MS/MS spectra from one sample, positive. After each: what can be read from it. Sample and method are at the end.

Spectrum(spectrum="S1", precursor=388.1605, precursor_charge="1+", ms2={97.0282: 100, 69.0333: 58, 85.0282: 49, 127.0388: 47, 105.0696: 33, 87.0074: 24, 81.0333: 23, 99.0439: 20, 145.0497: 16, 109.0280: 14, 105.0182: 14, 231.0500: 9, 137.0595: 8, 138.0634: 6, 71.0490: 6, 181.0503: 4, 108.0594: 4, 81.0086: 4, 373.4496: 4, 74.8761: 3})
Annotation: C17H26NO9+; most likely C17H22O9 as [M+NH4]+. No structure assigned. Observed at 5.2 min.
Chance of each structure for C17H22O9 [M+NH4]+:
O=C(O)CC(=O)OCC1OC(OCCc2ccccc2)C(O)C(O)C1O (in silico) (0.19)
something else (0.81)
Fragment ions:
231.0500: C9H11O7+
145.0497: C6H9O4+
137.0595: C8H9O2+
127.0388: C6H7O3+
109.0280: C6H5O2+
105.0696: C8H9+
105.0182: C3H5O4+
99.0439: C5H7O2+
97.0282: C5H5O2+
87.0074: C3H3O3+
85.0282: C4H5O2+
81.0333: C5H5O+
71.0490: C4H7O+
69.0333: C4H5O+

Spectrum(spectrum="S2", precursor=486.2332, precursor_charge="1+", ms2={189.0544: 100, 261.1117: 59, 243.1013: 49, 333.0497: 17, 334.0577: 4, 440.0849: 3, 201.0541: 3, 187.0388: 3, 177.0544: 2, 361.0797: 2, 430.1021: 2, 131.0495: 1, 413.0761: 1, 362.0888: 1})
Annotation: C23H36NO10+; most likely C23H32O10 as [M+NH4]+. No structure assigned. Observed at 5.3 min.
Fragment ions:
261.1117: C15H17O4+
243.1013: C15H15O3+
189.0544: C11H9O3+

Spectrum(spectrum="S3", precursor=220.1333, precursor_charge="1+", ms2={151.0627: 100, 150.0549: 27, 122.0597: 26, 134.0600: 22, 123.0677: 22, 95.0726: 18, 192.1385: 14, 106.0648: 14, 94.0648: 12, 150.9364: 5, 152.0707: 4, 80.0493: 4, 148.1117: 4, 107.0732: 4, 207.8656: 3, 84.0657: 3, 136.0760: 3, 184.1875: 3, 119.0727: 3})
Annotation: C13H18NO2+; most likely C13H17NO2 as [M+H]+. No structure assigned. Observed at 5.3 min.
Fragment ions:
192.1385: C12H18NO+ (CO lost)
152.0707: C8H10NO2+ (C5H8 lost)
151.0627: C8H9NO2+•
150.0549: C8H8NO2+ (C5H10 lost)
134.0600: C8H8NO+ (C5H10O lost)
123.0677: C7H9NO+•
122.0597: C7H8NO+ (C6H10O lost)
106.0648: C7H8N+
94.0648: C6H8N+
80.0493: C5H6N+

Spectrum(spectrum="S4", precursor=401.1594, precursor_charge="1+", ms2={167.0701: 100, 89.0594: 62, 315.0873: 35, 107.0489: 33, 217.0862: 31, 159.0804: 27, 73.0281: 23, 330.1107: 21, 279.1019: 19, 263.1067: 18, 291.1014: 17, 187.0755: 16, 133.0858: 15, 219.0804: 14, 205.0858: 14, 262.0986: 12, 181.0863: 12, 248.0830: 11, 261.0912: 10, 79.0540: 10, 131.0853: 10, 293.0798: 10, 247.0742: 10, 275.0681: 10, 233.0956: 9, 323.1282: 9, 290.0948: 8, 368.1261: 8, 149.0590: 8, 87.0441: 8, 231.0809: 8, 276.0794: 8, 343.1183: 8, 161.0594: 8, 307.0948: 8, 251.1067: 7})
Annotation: Ion formula C22H25O7+; adduct and structure open. Observed at 5.3 min.
Chance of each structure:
syringaresinol, COc1cc(C2OCC3C(c4cc(OC)c(O)c(OC)c4)OCC23)cc(OC)c1O as [M+H-H2O]+ (0.30)
C=C1C(=C)C(c2cc(OC)c(O)c(OC)c2)OC1c1cc(OC)c(O)c(OC)c1 as [M+H]+ (0.06)
something else (0.64)
Fragment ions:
343.1183: C19H19O6+ (C3H6O lost)
323.1282: C20H19O4+ (C2H6O3 lost)
307.0948: C19H15O4+ (C3H10O3 lost)
291.1014: C19H15O3+
279.1019: C18H15O3+
263.1067: C18H15O2+
262.0986: C18H14O2+•
251.1067: C17H15O2+
248.0830: C17H12O2+•
233.0956: C17H13O+
219.0804: C16H11O+
217.0862: C13H13O3+
205.0858: C12H13O3+
187.0755: C12H11O2+
181.0863: C10H13O3+
167.0701: C9H11O3+
161.0594: C10H9O2+
159.0804: C11H11O+
149.0590: C9H9O2+
133.0858: C6H13O3+
131.0853: C10H11+
107.0489: C7H7O+
89.0594: C4H9O2+
87.0441: C4H7O2+
79.0540: C6H7+
73.0281: C3H5O2+

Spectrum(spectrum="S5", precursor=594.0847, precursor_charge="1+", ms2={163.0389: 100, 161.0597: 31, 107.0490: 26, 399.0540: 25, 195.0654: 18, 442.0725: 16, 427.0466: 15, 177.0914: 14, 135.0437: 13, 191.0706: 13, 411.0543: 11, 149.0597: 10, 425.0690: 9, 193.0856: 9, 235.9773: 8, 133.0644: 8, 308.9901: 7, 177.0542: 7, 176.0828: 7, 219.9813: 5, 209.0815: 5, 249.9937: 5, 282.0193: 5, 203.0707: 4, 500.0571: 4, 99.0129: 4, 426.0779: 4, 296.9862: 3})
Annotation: Not annotated. Observed at 5.3 min.

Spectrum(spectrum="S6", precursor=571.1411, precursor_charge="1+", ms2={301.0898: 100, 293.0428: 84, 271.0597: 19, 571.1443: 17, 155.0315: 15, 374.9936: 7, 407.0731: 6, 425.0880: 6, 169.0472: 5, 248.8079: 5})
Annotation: C26H28NaO13+; most likely C26H28O13 as [M+Na]+. No structure assigned. Likely class: Flavonoids. Observed at 5.5 min.
Fragment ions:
571.1443: precursor
407.0731: C20H16NaO8+
301.0898: C11H18NaO8+
293.0428: C17H9O5+
271.0597: C15H11O5+
169.0472: C6H10NaO4+
155.0315: C5H8NaO4+

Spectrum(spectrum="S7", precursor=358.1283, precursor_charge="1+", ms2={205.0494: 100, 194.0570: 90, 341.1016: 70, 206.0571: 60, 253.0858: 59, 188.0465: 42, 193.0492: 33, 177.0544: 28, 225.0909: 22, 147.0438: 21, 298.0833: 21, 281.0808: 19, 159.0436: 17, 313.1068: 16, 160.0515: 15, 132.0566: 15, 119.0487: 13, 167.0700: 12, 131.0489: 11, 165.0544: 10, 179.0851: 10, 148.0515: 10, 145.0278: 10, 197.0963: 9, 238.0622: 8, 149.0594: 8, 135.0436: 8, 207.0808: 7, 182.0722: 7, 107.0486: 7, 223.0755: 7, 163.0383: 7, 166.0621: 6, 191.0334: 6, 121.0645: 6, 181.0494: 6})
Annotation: Ion formula C19H20NO6+; adduct and structure open. Observed at 5.6 min.
Fragment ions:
341.1016: C19H17O6+ (NH3 lost)
313.1068: C18H17O5+ (CH3NO lost)
298.0833: C17H14O5+•
281.0808: C17H13O4+ (C2H7NO2 lost)
253.0858: C16H13O3+
225.0909: C15H13O2+
223.0755: C15H11O2+
207.0808: C15H11O+
206.0571: C11H10O4+•
205.0494: C11H9O4+
197.0963: C14H13O+
194.0570: C10H10O4+•
193.0492: C10H9O4+
191.0334: C10H7O4+
188.0465: C11H8O3+•
181.0494: C9H9O4+
179.0851: C14H11+
177.0544: C10H9O3+
167.0700: C9H11O3+
165.0544: C9H9O3+
163.0383: C9H7O3+
160.0515: C10H8O2+•
159.0436: C10H7O2+
149.0594: C9H9O2+
148.0515: C9H8O2+•
147.0438: C9H7O2+
145.0278: C9H5O2+
135.0436: C8H7O2+
132.0566: C9H8O+•
131.0489: C9H7O+
121.0645: C8H9O+
119.0487: C8H7O+
107.0486: C7H7O+

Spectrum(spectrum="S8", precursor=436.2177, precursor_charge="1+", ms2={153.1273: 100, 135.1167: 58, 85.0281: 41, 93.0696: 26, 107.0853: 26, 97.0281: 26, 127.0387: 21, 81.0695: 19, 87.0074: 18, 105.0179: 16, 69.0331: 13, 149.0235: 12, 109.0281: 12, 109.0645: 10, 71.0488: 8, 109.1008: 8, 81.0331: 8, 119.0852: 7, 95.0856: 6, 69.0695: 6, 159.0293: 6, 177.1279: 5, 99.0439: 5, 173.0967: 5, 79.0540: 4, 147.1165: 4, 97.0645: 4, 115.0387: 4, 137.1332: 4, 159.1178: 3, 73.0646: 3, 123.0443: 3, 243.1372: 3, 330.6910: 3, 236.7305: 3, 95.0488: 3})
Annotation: C19H34NO10+; most likely C19H30O10 as [M+NH4]+. No structure assigned. Observed at 5.7 min.
Fragment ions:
177.1279: C12H17O+
173.0967: C12H13O+
159.0293: C6H7O5+
153.1273: C10H17O+
149.0235: C8H5O3+
147.1165: C11H15+
135.1167: C10H15+
127.0387: C6H7O3+
119.0852: C9H11+
109.1008: C8H13+
109.0645: C7H9O+
109.0281: C6H5O2+
107.0853: C8H11+
105.0179: C3H5O4+
99.0439: C5H7O2+
97.0281: C5H5O2+
95.0856: C7H11+
93.0696: C7H9+
87.0074: C3H3O3+
85.0281: C4H5O2+
81.0695: C6H9+
81.0331: C5H5O+
79.0540: C6H7+
71.0488: C4H7O+
69.0695: C5H9+
69.0331: C4H5O+

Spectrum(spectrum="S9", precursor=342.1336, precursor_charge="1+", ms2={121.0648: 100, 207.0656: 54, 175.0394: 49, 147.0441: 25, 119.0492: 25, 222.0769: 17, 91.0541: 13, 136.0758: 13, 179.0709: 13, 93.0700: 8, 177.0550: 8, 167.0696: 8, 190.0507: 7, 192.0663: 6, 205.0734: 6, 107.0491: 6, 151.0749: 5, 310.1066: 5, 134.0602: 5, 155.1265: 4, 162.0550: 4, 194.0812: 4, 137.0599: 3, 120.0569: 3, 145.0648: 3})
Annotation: Ion formula C19H20NO5+; adduct and structure open. Observed at 5.8 min.
Fragment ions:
310.1066: C18H16NO4+ (CH4O lost)
207.0656: C11H11O4+
179.0709: C10H11O3+
177.0550: C10H9O3+
175.0394: C10H7O3+
167.0696: C9H11O3+
162.0550: C9H8NO2+
151.0749: C9H11O2+
147.0441: C9H7O2+
136.0758: C8H10NO+
134.0602: C8H8NO+
121.0648: C8H9O+
119.0492: C8H7O+
107.0491: C7H7O+
93.0700: C7H9+
91.0541: C7H7+

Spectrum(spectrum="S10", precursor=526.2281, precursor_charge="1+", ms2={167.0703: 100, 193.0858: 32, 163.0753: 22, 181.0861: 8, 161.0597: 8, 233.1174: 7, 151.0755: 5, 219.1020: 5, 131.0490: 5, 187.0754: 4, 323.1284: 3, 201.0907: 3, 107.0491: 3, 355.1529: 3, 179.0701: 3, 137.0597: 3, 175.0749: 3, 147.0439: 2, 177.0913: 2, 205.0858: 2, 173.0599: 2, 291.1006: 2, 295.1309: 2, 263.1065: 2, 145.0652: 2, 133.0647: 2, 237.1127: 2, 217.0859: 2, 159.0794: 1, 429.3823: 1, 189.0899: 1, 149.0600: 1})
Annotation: C25H36NO11+; most likely C25H32O11 as [M+NH4]+. No structure assigned. Likely class: Dibenzylbutane lignans. Observed at 5.8 min.
Fragment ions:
233.1174: C14H17O3+
219.1020: C13H15O3+
193.0858: C11H13O3+
181.0861: C10H13O3+
167.0703: C9H11O3+
163.0753: C10H11O2+
161.0597: C10H9O2+
151.0755: C9H11O2+
131.0490: C9H7O+

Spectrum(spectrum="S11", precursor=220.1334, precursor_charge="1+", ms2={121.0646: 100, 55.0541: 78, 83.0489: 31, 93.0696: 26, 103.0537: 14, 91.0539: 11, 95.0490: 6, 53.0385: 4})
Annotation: Ion formula C13H18NO2+; adduct and structure open. Likely class: Phenols. Observed at 5.9 min.
Fragment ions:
121.0646: C8H9O+ (C5H9NO lost)
103.0537: C8H7+
95.0490: C6H7O+
93.0696: C7H9+
91.0539: C7H7+
83.0489: C5H7O+
55.0541: C4H7+
53.0385: C4H5+

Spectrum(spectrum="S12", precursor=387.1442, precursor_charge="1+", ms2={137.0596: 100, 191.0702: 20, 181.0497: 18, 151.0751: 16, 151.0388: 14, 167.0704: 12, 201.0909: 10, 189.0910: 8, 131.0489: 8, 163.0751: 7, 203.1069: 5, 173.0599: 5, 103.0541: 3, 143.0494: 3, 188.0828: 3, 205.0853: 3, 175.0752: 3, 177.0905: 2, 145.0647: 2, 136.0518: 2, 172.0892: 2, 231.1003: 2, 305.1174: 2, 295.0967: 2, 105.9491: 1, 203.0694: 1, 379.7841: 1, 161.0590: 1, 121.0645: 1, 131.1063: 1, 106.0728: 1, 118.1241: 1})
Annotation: Ion formula C21H23O7+; adduct and structure open. Observed at 6.0 min.
Fragment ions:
203.1069: C13H15O2+
201.0909: C13H13O2+
191.0702: C11H11O3+
189.0910: C12H13O2+
181.0497: C9H9O4+
173.0599: C11H9O2+
167.0704: C9H11O3+
163.0751: C10H11O2+
151.0751: C9H11O2+
151.0388: C8H7O3+
137.0596: C8H9O2+
131.0489: C9H7O+

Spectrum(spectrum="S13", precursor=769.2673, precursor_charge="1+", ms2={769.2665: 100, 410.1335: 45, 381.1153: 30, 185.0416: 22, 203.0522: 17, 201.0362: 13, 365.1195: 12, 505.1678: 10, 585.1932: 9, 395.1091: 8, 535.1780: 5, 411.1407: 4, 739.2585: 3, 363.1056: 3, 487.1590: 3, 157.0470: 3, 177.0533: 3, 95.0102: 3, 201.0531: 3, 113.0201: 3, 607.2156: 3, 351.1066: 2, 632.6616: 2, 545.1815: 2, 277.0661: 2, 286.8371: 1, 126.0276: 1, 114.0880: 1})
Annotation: C37H46NaO16+; most likely C37H46O16 as [M+Na]+. No structure assigned. Likely class: Lignan glycosides. Observed at 6.0 min.
Fragment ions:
769.2665: precursor
739.2585: C36H44NaO15+ (CH2O lost)
585.1932: C28H34NaO12+
487.1590: C25H27O10+
411.1407: C21H24NaO7+
410.1335: C21H23NaO7+•
395.1091: C20H20NaO7+
381.1153: C16H22NaO9+
365.1195: C16H22NaO8+
351.1066: C17H19O8+
203.0522: C6H12NaO6+
201.0362: C6H10NaO6+
185.0416: C6H10NaO5+
177.0533: C10H9O3+
157.0470: C5H10NaO4+
113.0201: C3H6NaO3+
95.0102: C3H4NaO2+

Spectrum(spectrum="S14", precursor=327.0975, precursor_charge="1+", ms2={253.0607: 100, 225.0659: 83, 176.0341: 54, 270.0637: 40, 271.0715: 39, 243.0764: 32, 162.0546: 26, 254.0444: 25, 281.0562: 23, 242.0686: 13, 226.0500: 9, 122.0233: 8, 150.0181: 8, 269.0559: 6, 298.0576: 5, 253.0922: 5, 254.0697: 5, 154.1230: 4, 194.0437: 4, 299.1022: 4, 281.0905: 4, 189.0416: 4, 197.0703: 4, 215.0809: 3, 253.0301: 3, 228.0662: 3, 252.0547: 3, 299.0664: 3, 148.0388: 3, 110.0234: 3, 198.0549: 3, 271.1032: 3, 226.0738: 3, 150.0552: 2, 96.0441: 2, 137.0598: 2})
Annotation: Tentative composition C17H15N2O5+. Observed at 6.0 min.
Fragment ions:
281.0562: C15H9N2O4+ (C2H6O lost)
271.0715: C14H11N2O4+ (C3H4O lost)
270.0637: C14H10N2O4+•
269.0559: C14H9N2O4+ (C3H6O lost)
254.0444: C14H8NO4+ (C3H7NO lost)
253.0607: C14H9N2O3+ (C3H6O2 lost)
243.0764: C13H11N2O3+ (C4H4O2 lost)
242.0686: C13H10N2O3+•
226.0500: C13H8NO3+
225.0659: C13H9N2O2+
176.0341: C9H6NO3+
162.0546: C9H8NO2+
150.0181: C7H4NO3+
122.0233: C6H4NO2+

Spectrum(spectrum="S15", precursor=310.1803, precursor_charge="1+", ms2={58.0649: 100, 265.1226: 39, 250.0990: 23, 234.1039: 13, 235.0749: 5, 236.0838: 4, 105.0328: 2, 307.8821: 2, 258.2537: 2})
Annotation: Ion formula C20H24NO2+; adduct and structure open. Likely class: 6,6a-secoaporphines. Observed at 6.1 min.
Fragment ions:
265.1226: C18H17O2+ (C2H7N lost)
250.0990: C17H14O2+•
234.1039: C17H14O+•
58.0649: C3H8N+

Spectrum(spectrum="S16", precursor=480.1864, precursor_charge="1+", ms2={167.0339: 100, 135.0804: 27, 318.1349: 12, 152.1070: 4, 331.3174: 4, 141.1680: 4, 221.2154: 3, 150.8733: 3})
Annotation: Ion formula C23H30NO10+; adduct and structure open. Observed at 6.1 min.
Fragment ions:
167.0339: C8H7O4+
152.1070: C9H14NO+
135.0804: C9H11O+

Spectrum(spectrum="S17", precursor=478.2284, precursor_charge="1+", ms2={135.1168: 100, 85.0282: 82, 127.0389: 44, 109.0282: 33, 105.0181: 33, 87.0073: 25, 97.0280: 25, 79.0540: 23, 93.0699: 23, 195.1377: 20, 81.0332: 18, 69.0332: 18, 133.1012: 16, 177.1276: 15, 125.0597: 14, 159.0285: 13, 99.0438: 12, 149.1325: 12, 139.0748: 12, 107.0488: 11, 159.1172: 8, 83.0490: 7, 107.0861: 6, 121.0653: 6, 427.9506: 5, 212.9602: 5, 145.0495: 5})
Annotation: C21H36NO11+; most likely C21H32O11 as [M+NH4]+. No structure assigned. Observed at 6.2 min.
Chance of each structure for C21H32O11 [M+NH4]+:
CCC=CCC1C(CC(=O)O)CCC1OC1OC(COC(=O)CC(=O)O)C(O)C(O)C1O (in silico) (0.12)
something else (0.88)
Fragment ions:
195.1377: C12H19O2+
177.1276: C12H17O+
159.1172: C12H15+
159.0285: C6H7O5+
149.1325: C11H17+
145.0495: C6H9O4+
139.0748: C8H11O2+
135.1168: C10H15+
133.1012: C10H13+
127.0389: C6H7O3+
125.0597: C7H9O2+
121.0653: C8H9O+
109.0282: C6H5O2+
107.0861: C8H11+
107.0488: C7H7O+
105.0181: C3H5O4+
99.0438: C5H7O2+
97.0280: C5H5O2+
93.0699: C7H9+
87.0073: C3H3O3+
85.0282: C4H5O2+
83.0490: C5H7O+
81.0332: C5H5O+
79.0540: C6H7+
69.0332: C4H5O+

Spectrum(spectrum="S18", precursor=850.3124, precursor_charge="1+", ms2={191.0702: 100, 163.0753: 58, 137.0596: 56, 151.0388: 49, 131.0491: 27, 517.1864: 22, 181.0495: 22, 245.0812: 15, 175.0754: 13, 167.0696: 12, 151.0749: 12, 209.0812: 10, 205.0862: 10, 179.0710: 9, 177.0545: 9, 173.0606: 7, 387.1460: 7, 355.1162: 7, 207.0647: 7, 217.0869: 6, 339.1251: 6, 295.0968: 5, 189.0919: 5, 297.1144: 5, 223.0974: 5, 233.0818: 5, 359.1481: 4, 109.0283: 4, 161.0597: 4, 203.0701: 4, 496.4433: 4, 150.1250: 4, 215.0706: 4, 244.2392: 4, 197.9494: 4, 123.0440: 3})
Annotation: C40H52NO19+; most likely C40H48O19 as [M+NH4]+. No structure assigned. Observed at 6.3 min.
Fragment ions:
517.1864: C30H29O8+
359.1481: C20H23O6+
355.1162: C20H19O6+
295.0968: C18H15O4+
245.0812: C14H13O4+
209.0812: C11H13O4+
207.0647: C11H11O4+
205.0862: C12H13O3+
191.0702: C11H11O3+
181.0495: C9H9O4+
177.0545: C10H9O3+
175.0754: C11H11O2+
167.0696: C9H11O3+
163.0753: C10H11O2+
161.0597: C10H9O2+
151.0749: C9H11O2+
151.0388: C8H7O3+
137.0596: C8H9O2+
131.0491: C9H7O+
109.0283: C6H5O2+

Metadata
Organism: Piper
Instrument: Orbitrap ID-X
Preparation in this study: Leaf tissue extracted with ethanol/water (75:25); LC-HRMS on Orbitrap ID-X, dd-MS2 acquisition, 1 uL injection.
Extract: ethanol/water 75:25
Material: leaf
Method: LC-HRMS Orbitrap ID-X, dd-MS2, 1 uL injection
Dataset: Piper Plants LC-HRMS Screening
